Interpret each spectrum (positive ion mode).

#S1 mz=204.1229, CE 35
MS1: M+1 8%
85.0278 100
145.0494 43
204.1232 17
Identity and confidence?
Ion formula C9H18NO4+; adduct and structure open. Class: Carboxylic acids and derivatives. Elutes at 0.6 min.
Peak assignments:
85.0278 C4H5O2+
145.0494 C6H9O4+ loss of C3H9N
204.1232 C9H18NO4+ precursor

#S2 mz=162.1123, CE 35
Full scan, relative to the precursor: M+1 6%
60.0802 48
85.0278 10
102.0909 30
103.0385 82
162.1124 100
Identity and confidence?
Ion formula C7H16NO3+; adduct and structure open. Elutes at 0.6 min.
Peak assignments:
60.0802 C3H10N+
85.0278 C4H5O2+ loss of C3H11NO
102.0909 C5H12NO+ loss of C2H4O2
103.0385 C4H7O3+ loss of C3H9N
162.1124 C7H16NO3+ precursor

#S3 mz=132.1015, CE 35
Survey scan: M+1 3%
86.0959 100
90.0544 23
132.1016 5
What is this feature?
Likely formula C6H13NO2 ([M+H]+, ion C6H14NO2+). Class: Carboxylic acids and derivatives. Elutes at 0.6 min.
Peak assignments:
86.0959 C5H12N+ loss of CH2O2
90.0544 C3H8NO2+ loss of C3H6
132.1016 C6H14NO2+ precursor
Candidates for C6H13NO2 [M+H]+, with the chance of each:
50% Leucine, CC(C)CC(N)C(=O)O
4% 2-(propylamino)propanoic acid, CCCNC(C)C(=O)O
4% 2-(propan-2-ylamino)propanoic acid, CC(C)NC(C)C(=O)O
42% not listed

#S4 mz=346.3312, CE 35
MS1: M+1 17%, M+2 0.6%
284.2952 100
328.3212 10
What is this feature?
Ion formula C20H44NO3+; adduct and structure open. Elutes at 0.8 min.
Peak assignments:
284.2952 C18H38NO+ loss of C2H6O2
328.3212 C20H42NO2+ loss of H2O

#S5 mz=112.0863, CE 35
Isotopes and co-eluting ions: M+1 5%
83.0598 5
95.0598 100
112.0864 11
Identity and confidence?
Best structure, with high confidence: Histamine, NCCc1c[nH]cn1 (C5H9N3, [M+H]+). Class: Organonitrogen compounds. Elutes at 0.9 min.
Peak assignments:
83.0598 C4H7N2+ loss of CH3N
95.0598 C5H7N2+ loss of NH3
112.0864 C5H10N3+ precursor
Candidates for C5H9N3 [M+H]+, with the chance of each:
97% Histamine, NCCc1c[nH]cn1
3% not listed

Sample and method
Instrument: Thermo LTQ XL
Method: reversed phase C18 UPLC, LTQ XL
Run type: pooled QC
Run details: material: Lung; chromatography: Reversed phase; ACQUITY UPLC BEH C18 (50 x 2.1mm,1.7um)
Title: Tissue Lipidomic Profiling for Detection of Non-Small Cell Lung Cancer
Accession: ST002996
